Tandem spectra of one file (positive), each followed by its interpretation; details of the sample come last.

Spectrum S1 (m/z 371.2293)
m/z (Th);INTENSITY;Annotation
116.071;43;C5H10NO2+
129.102;999;C6H13N2O+
132.102;42;C6H14NO2+
155.082;69;C7H11N2O2+
210.076;49;C10H12NO4+
215.139;435;C10H19N2O3+
222.124;247;C11H16N3O2+
223.108;85;C11H15N2O3+
225.160;44;C12H21N2O2+
240.134;891;C11H18N3O3+
241.138;75;
256.082;43;
258.145;285;C11H20N3O4+
272.160;96;C12H22N3O4+
312.192;47;C15H26N3O4+
335.208;42;C17H27N4O3+
353.219;67;C17H29N4O4+
371.229;521;precursor
Assignment: Composition C17H31N4O5+; not identified further. Estimated probability 1.00. Eluted at 1.6 min.

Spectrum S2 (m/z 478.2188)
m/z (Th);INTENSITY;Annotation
116.071;84;C5H10NO2+
120.081;54;C8H10N+
129.102;38;C6H13N2O+
156.077;36;C6H10N3O2+
229.155;36;C11H21N2O3+
249.098;43;
267.134;92;C13H19N2O4+
272.176;66;C16H22N3O+
283.144;99;C17H19N2O2+
295.129;40;C14H19N2O5+
300.171;197;C17H22N3O2+
301.155;72;C17H21N2O3+
315.134;66;C17H19N2O4+
333.145;86;C17H21N2O5+
346.176;44;C18H24N3O4+
347.161;79;C18H23N2O5+
363.165;54;C14H25N3O8+•
364.149;39;
364.187;301;C18H26N3O5+
365.190;41;
379.150;74;C18H23N2O7+
396.192;68;C22H26N3O4+
414.203;111;C22H28N3O5+
432.213;111;C22H30N3O6+
442.197;40;C23H28N3O6+
460.208;107;C23H30N3O7+
461.194;40;C23H29N2O8+
478.219;999;precursor
Assignment: Likely formula C23H31N3O8 ([M+H]+, ion C23H32N3O8+). Estimated probability 0.86. Eluted at 2.2 min.

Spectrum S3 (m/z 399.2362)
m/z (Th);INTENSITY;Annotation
116.071;44;C5H10NO2+
209.092;34;C10H13N2O3+
240.145;23;C10H18N5O2+
251.114;50;C11H15N4O3+
268.141;104;C11H18N5O3+
286.151;567;C11H20N5O4+
287.155;42;
382.208;23;C17H28N5O5+
399.235;999;precursor
Assignment: Likely formula C17H30N6O5 ([M+H]+, ion C17H31N6O5+). Estimated probability 0.97. Eluted at 1.7 min.

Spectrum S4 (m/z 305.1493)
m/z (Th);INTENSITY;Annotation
112.076;999;C6H10NO+
208.097;188;C11H14NO3+
259.144;113;C15H19N2O2+
287.139;46;C16H19N2O3+
305.149;465;precursor
Assignment: Composition C16H21N2O4+; not identified further. Possibly formed in the source. Estimated probability 0.98. Eluted at 2.0 min.

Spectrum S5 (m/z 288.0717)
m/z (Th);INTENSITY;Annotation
102.055;69;C4H8NO2+
113.023;227;C5H5O3+
124.039;78;C6H6NO2+
130.050;967;C5H8NO3+
134.060;128;C8H8NO+
148.060;281;C5H10NO4+
150.055;90;C8H8NO2+
156.066;671;C7H10NO3+
158.045;118;C6H8NO4+
162.055;99;C9H8NO2+
178.050;90;C9H8NO3+
180.066;346;C9H10NO3+
196.060;81;C9H10NO4+
206.045;93;C10H8NO4+
224.056;999;C10H10NO5+
225.059;58;
242.066;228;C10H12NO6+
270.061;44;C11H12NO7+
288.072;69;precursor
Assignment: Composition C11H14NO8+; not identified further. Likely class: Carboxylic acids and derivatives. Estimated probability 1.00. Eluted at 1.6 min.

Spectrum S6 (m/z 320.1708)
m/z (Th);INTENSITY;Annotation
103.039;42;C4H7O3+
116.071;198;C5H10NO2+
144.066;209;C6H10NO3+
159.102;116;C8H15O3+
173.081;45;C8H13O4+
200.092;558;C9H14NO4+
200.128;70;C10H18NO3+
218.102;999;C9H16NO5+
219.106;63;
228.123;58;C11H18NO4+
236.113;67;C9H18NO6+
284.149;80;C14H22NO5+
302.160;314;C14H24NO6+
Assignment: Likely formula C14H25NO7 ([M+H]+, ion C14H26NO7+). Estimated probability 0.89. Eluted at 2.4 min.

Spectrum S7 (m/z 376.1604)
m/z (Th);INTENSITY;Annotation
103.039;116;C4H7O3+
112.076;72;C6H10NO+
118.086;71;C5H12NO2+
139.039;189;C7H7O3+
148.060;73;C5H10NO4+
167.034;161;C8H7O4+
169.086;94;C9H13O3+
174.113;141;C8H16NO3+
192.102;93;C11H14NO2+
194.118;563;C11H16NO2+
200.128;85;C10H18NO3+
220.097;217;
222.113;73;C12H16NO3+
238.108;999;C12H16NO4+
239.111;109;
240.123;140;C12H18NO4+
256.118;384;C12H18NO5+
259.081;250;C11H15O7+
266.103;74;C13H16NO5+
268.155;73;C14H22NO4+
284.113;167;C13H18NO6+
294.133;67;C15H20NO5+
312.144;214;C15H22NO6+
313.107;97;
314.160;343;C15H24NO6+
340.140;99;C16H22NO7+
358.150;735;C16H24NO8+
359.153;102;
Assignment: Composition C16H26NO9+; not identified further. Estimated probability 0.99. Eluted at 2.3 min.

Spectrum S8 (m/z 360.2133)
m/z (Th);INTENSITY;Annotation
102.055;134;C4H8NO2+
118.086;400;C5H12NO2+
127.039;74;C6H7O3+
130.050;104;C5H8NO3+
132.102;94;C6H14NO2+
145.050;149;C6H9O4+
148.060;251;C5H10NO4+
158.097;782;C11H12N+
159.100;75;
183.113;131;C9H15N2O2+
184.097;166;C9H14NO3+
185.056;112;C7H9N2O4+
185.107;115;C12H13N2+
185.165;103;C10H21N2O+
186.112;230;C9H16NO3+
197.128;353;C10H17N2O2+
198.076;73;C9H12NO4+
200.128;104;C10H18NO3+
201.123;86;C9H17N2O3+
215.139;999;C10H19N2O3+
216.087;79;C9H14NO5+
226.071;82;
229.118;328;C10H17N2O4+
243.134;425;C11H19N2O4+
244.082;98;C10H14NO6+
247.129;85;C10H19N2O5+
343.093;78;
343.129;126;
Assignment: Likely formula C16H29N3O6 ([M+H]+, ion C16H30N3O6+). Estimated probability 0.96. Eluted at 2.0 min.

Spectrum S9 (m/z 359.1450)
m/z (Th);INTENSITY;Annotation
102.055;69;C4H8NO2+
115.039;48;C5H7O3+
116.071;222;C5H10NO2+
127.039;80;C6H7O3+
129.102;53;C6H13N2O+
130.050;41;C5H8NO3+
145.050;152;C6H9O4+
148.061;72;C5H10NO4+
183.149;245;C10H19N2O+
184.097;999;C9H14NO3+
185.100;54;
185.165;57;
211.108;83;C10H15N2O3+
211.144;76;C11H19N2O2+
212.092;705;C10H14NO4+
213.095;55;
245.113;73;C10H17N2O5+
261.145;41;C11H21N2O5+
313.140;42;C14H21N2O6+
323.124;115;C15H19N2O6+
341.135;320;C15H21N2O7+
Assignment: Likely formula C15H22N2O8 ([M+H]+, ion C15H23N2O8+). Estimated probability 0.99. Eluted at 1.5 min.

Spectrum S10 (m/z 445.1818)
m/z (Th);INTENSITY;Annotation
116.071;95;C5H10NO2+
129.102;99;C6H13N2O+
156.102;124;C8H14NO2+
170.118;88;C9H16NO2+
186.076;112;C8H12NO4+
212.092;168;C10H14NO4+
222.113;179;C12H16NO3+
267.098;203;C12H15N2O5+
267.134;152;C13H19N2O4+
268.118;135;C13H18NO5+
270.134;96;C13H20NO5+
279.098;129;C13H15N2O5+
285.145;999;C13H21N2O5+
286.149;124;
297.108;102;C13H17N2O6+
298.092;106;C13H16NO7+
313.140;139;C14H21N2O6+
315.119;467;C13H19N2O7+
315.156;135;C14H23N2O6+
331.150;490;C14H23N2O7+
335.160;463;C17H23N2O5+
353.170;169;C17H25N2O6+
361.125;163;C14H21N2O9+
381.166;642;C18H25N2O7+
382.169;123;
398.229;469;
399.176;275;C18H27N2O8+
399.232;205;
Assignment: Likely formula C19H28N2O10 ([M+H]+, ion C19H29N2O10+). Estimated probability 0.91. Eluted at 2.3 min.

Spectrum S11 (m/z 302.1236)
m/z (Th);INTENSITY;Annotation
118.086;251;C5H12NO2+
139.039;126;C7H7O3+
144.066;108;C6H10NO3+
159.102;136;C8H15O3+
167.034;99;C8H7O4+
173.081;94;C8H13O4+
185.044;84;C8H9O5+
192.102;41;C11H14NO2+
210.113;79;C11H16NO3+
218.102;76;C9H16NO5+
220.097;84;C12H14NO3+
238.107;471;C12H16NO4+
256.118;999;C12H18NO5+
257.119;59;
261.123;88;
284.113;125;C13H18NO6+
302.125;41;precursor
Assignment: Composition C13H20NO7+; not identified further. Estimated probability 1.00. Eluted at 2.2 min.

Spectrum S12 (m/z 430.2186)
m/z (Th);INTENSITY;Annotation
116.071;133;C5H10NO2+
129.102;73;C6H13N2O+
184.097;66;C9H14NO3+
212.092;74;C10H14NO4+
229.155;74;C11H21N2O3+
238.108;157;C12H16NO4+
240.087;74;C11H14NO5+
245.113;66;C10H17N2O5+
256.118;87;C12H18NO5+
267.135;111;C13H19N2O4+
268.082;178;C12H14NO6+
284.114;233;C13H18NO6+
285.145;317;C13H21N2O5+
286.092;228;C12H16NO7+
295.129;99;C14H19N2O5+
313.139;95;C14H21N2O6+
314.087;107;C13H16NO8+
331.150;144;C14H23N2O7+
339.155;236;C16H23N2O6+
340.224;75;C17H30N3O4+
341.135;62;C15H21N2O7+
366.203;208;C18H28N3O5+
367.150;76;C17H23N2O7+
384.213;988;C18H30N3O6+
385.161;116;C17H25N2O8+
385.217;119;
412.208;71;C19H30N3O7+
430.219;999;precursor
Assignment: Likely formula C19H31N3O8 ([M+H]+, ion C19H32N3O8+). Likely class: Carboxylic acids and derivatives. Estimated probability 0.94. Eluted at 1.9 min.

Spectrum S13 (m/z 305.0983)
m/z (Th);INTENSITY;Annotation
113.023;75;C5H5O3+
130.050;931;C5H8NO3+
134.060;41;C8H8NO+
148.061;182;C5H10NO4+
156.066;809;C7H10NO3+
157.069;42;
158.045;78;C6H8NO4+
162.055;53;C9H8NO2+
180.066;261;C9H10NO3+
196.060;51;C9H10NO4+
198.076;88;C9H12NO4+
208.061;45;C10H10NO4+
212.092;160;C10H14NO4+
213.095;40;
218.102;49;C9H16NO5+
224.056;999;C10H10NO5+
225.059;74;
226.071;160;C10H12NO5+
242.066;492;C10H12NO6+
252.051;44;C11H10NO6+
270.061;326;C11H12NO7+
288.072;811;C11H14NO8+
289.075;78;
Assignment: Likely formula C11H13NO8 ([M+NH4]+, ion C11H17N2O8+). Estimated probability 0.94. Eluted at 1.6 min.

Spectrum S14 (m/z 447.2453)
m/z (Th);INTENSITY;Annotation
116.071;56;C5H10NO2+
118.086;47;C5H12NO2+
129.102;66;C6H13N2O+
148.061;52;C5H10NO4+
173.129;767;C8H17N2O2+
183.113;236;C9H15N2O2+
201.123;405;C9H17N2O3+
211.108;43;C10H15N2O3+
229.118;999;C10H17N2O4+
230.122;56;
247.129;142;C10H19N2O5+
330.166;71;C14H24N3O6+
Assignment: Composition C19H35N4O8+; not identified further. Another ion of the same compound would help confirm this. Estimated probability 0.93. Eluted at 1.8 min.

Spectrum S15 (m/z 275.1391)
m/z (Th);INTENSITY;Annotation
132.081;68;C9H10N+
132.102;8;C6H14NO2+
178.086;109;C10H12NO2+
179.090;7;
193.930;6;
201.139;24;C13H17N2+
229.135;7;C14H17N2O+
275.139;999;precursor
Assignment: Likely formula C15H18N2O3 ([M+H]+, ion C15H19N2O3+). Estimated probability 0.90. Eluted at 2.1 min.
Candidates for C15H18N2O3 [M+H]+, with the chance of each: O=C(O)C1Cc2ccccc2CN1C(=O)C1CCCN1 (0.16); O=C(O)C1c2ccccc2CCN1C(=O)C1CCCN1 (0.05); O=C(O)C1CCCN1C(=O)C1Cc2ccccc2CN1 (0.03); none of these (0.76)

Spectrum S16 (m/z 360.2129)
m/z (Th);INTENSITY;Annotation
102.055;135;C4H8NO2+
116.071;50;C5H10NO2+
118.086;95;C5H12NO2+
127.039;60;C6H7O3+
130.050;52;C5H8NO3+
132.102;122;C6H14NO2+
143.118;73;C7H15N2O+
145.050;113;C6H9O4+
148.060;54;C5H10NO4+
158.097;102;C11H12N+
183.113;127;C9H15N2O2+
184.097;117;C9H14NO3+
185.165;200;C10H21N2O+
186.113;41;C9H16NO3+
189.123;48;C8H17N2O3+
197.129;120;C10H17N2O2+
200.128;46;C10H18NO3+
201.123;999;C9H17N2O3+
202.127;55;
213.160;63;C11H21N2O2+
215.139;123;C10H19N2O3+
217.134;49;C13H17N2O+
229.118;637;C10H17N2O4+
230.122;51;
243.134;340;C11H19N2O4+
247.129;413;C10H19N2O5+
261.145;52;C11H21N2O5+
343.093;53;
Assignment: Likely formula C16H29N3O6 ([M+H]+, ion C16H30N3O6+). Estimated probability 0.96. Eluted at 2.1 min.

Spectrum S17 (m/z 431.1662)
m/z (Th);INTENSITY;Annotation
115.039;62;C5H7O3+
130.050;61;C5H8NO3+
132.066;67;C5H10NO3+
142.086;119;C7H12NO2+
184.097;103;C9H14NO3+
187.060;78;C8H11O5+
208.097;260;C11H14NO3+
210.112;67;C11H16NO3+
225.123;145;C11H17N2O3+
226.108;63;C11H16NO4+
238.108;95;C12H16NO4+
253.119;94;C12H17N2O4+
254.102;999;C12H16NO5+
255.106;107;
256.118;215;C12H18NO5+
268.082;63;C12H14NO6+
271.129;337;C12H19N2O5+
284.113;159;C13H18NO6+
286.092;85;C12H16NO7+
321.145;94;C16H21N2O5+
329.098;133;C13H17N2O8+
339.155;293;C16H23N2O6+
341.135;85;C15H21N2O7+
347.109;70;C13H19N2O9+
349.140;111;C17H21N2O6+
367.150;732;C17H23N2O7+
368.154;84;
385.160;196;C17H25N2O8+
Assignment: Likely formula C18H26N2O10 ([M+H]+, ion C18H27N2O10+). Likely class: Carboxylic acids and derivatives. Estimated probability 0.92. Eluted at 2.2 min.

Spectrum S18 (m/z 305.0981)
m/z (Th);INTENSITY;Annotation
113.023;75;C5H5O3+
130.050;915;C5H8NO3+
148.060;197;C5H10NO4+
156.066;740;C7H10NO3+
158.045;78;C6H8NO4+
180.066;255;C9H10NO3+
196.060;41;C9H10NO4+
198.076;76;C9H12NO4+
208.061;52;C10H10NO4+
224.055;999;C10H10NO5+
225.059;67;
226.071;146;C10H12NO5+
242.066;478;C10H12NO6+
252.050;41;C11H10NO6+
270.061;340;C11H12NO7+
288.071;825;C11H14NO8+
289.075;69;
Assignment: Likely formula C11H13NO8 ([M+NH4]+, ion C11H17N2O8+). Likely class: Carboxylic acids and derivatives. Estimated probability 0.94. Eluted at 1.6 min.

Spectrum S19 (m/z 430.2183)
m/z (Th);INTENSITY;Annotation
116.071;128;C5H10NO2+
129.102;48;C6H13N2O+
148.061;105;C5H10NO4+
183.077;217;C8H11N2O3+
183.149;107;C10H19N2O+
201.087;47;C8H13N2O4+
222.113;53;C12H16NO3+
238.108;171;C12H16NO4+
255.134;90;C12H19N2O4+
256.118;155;C12H18NO5+
266.103;51;C13H16NO5+
267.134;372;C13H19N2O4+
268.082;46;C12H14NO6+
284.113;177;C13H18NO6+
285.145;364;C13H21N2O5+
295.129;220;C14H19N2O5+
313.139;96;C14H21N2O6+
314.087;48;C13H16NO8+
321.145;55;C16H21N2O5+
331.150;301;C14H23N2O7+
338.208;75;C17H28N3O4+
366.203;126;C18H28N3O5+
367.150;88;C17H23N2O7+
384.213;999;C18H30N3O6+
385.161;80;C17H25N2O8+
385.216;140;
412.209;47;C19H30N3O7+
430.219;923;precursor
Assignment: Likely formula C19H31N3O8 ([M+H]+, ion C19H32N3O8+). Estimated probability 0.95. Eluted at 2.0 min.

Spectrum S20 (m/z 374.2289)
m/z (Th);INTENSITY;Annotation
114.055;102;C5H8NO2+
116.071;142;C5H10NO2+
129.102;725;C6H13N2O+
130.086;259;C6H12NO2+
147.077;77;C5H11N2O3+
147.113;659;C6H15N2O2+
172.112;81;C12H14N+
182.118;292;C10H16NO2+
200.128;141;C10H18NO3+
210.076;83;
215.139;122;C10H19N2O3+
225.124;999;C11H17N2O3+
226.127;77;
227.082;69;
228.123;478;C11H18NO4+
238.107;74;
243.098;70;C10H15N2O5+
243.134;150;C11H19N2O4+
256.082;68;
260.197;134;C12H26N3O3+
261.145;103;C11H21N2O5+
282.097;189;
289.103;204;
290.107;67;
310.118;106;
312.144;196;
356.134;119;
374.229;779;precursor
Assignment: Likely formula C17H31N3O6 ([M+H]+, ion C17H32N3O6+). Estimated probability 0.95. Eluted at 2.1 min.

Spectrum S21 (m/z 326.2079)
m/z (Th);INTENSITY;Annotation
116.071;202;C5H10NO2+
118.086;89;C5H12NO2+
153.139;515;C9H17N2+
180.102;49;C10H14NO2+
181.097;160;C9H13N2O2+
181.134;431;C10H17N2O+
183.149;999;C10H19N2O+
184.153;64;
209.092;138;C10H13N2O3+
209.129;566;C11H17N2O2+
211.144;379;C11H19N2O2+
213.123;42;C10H17N2O3+
229.155;461;C11H21N2O3+
234.040;135;
281.150;102;C14H21N2O4+
309.145;64;
326.208;331;precursor
Assignment: Likely formula C16H27N3O4 ([M+H]+, ion C16H28N3O4+). Estimated probability 0.98. Eluted at 1.6 min.

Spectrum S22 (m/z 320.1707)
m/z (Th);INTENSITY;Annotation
116.071;179;C5H10NO2+
144.066;629;C6H10NO3+
159.102;280;C8H15O3+
173.081;147;C8H13O4+
200.092;486;C9H14NO4+
200.128;56;C10H18NO3+
218.103;999;C9H16NO5+
219.106;62;
228.123;54;C11H18NO4+
236.113;96;C9H18NO6+
284.149;76;C14H22NO5+
302.160;253;C14H24NO6+
Assignment: Likely formula C14H25NO7 ([M+H]+, ion C14H26NO7+). Likely class: Carboxylic acids and derivatives. Estimated probability 0.89. Eluted at 2.3 min.

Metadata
Sample origin: Streptomyces sp. CF386
Instrument: Q Exactive
Study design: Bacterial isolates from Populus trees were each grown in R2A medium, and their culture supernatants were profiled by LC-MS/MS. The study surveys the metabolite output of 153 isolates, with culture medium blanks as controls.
This injection: extract: methanol-water (1:1); method: C18 reverse phase, positive mode, Q Exactive; strain: Streptomyces sp. CF386; medium: R2A; material: culture supernatant
Project: Populus trees 153 microbial isolates
Tags: Populus tree, Plant-microbiome
Accession: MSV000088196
